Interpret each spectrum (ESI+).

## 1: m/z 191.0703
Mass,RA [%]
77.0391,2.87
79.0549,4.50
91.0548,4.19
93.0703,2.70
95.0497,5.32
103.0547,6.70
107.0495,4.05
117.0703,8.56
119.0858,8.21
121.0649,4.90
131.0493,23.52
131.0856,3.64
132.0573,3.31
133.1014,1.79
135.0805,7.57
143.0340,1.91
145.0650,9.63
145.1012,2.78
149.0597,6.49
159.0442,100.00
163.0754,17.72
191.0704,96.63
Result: Composition C11H11O3+; not identified further. Retention time: 201 s.

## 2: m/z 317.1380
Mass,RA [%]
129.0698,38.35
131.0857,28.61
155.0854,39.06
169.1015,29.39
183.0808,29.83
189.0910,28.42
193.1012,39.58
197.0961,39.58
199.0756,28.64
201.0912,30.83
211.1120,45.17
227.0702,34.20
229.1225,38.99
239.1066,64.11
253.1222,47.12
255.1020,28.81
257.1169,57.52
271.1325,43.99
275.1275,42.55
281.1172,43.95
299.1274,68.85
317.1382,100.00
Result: Composition C18H21O5+; not identified further. Retention time: 205 s.

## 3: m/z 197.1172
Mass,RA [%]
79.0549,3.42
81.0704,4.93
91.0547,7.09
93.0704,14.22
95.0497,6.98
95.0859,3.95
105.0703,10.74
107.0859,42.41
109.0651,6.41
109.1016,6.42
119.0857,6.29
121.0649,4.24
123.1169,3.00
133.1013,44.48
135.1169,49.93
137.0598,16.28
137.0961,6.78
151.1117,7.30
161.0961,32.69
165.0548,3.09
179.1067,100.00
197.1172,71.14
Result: [M+H]+ of Loliolide (C11H16O3); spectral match. CC1(C)CC(O)CC2(C)OC(=O)C=C12. Retention time: 206 s.

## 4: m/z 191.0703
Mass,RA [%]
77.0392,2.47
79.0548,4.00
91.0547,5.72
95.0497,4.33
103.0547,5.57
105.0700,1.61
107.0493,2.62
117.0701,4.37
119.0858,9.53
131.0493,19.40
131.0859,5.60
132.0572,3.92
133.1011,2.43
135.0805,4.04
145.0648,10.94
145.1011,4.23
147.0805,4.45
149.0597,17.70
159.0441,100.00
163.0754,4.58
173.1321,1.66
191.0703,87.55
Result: Composition C11H11O3+; not identified further. Retention time: 207 s.

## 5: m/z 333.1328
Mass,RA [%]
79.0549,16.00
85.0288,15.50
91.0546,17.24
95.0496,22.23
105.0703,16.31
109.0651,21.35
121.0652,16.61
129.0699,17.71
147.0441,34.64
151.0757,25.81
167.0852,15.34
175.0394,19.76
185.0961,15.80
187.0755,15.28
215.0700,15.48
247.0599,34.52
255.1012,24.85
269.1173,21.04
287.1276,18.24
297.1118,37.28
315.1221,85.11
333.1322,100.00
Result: Composition C18H21O6+; not identified further. Retention time: 205 s.

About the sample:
Sample origin: Stachytarpheta cayennensis
Acquired on: Q Exactive
Run details: material: plant; latitude and longitude as deposited: 21.64 N, 158.07 W; extract: methanol-water (4:1); method: C18 reverse phase, positive mode, Q Exactive
Data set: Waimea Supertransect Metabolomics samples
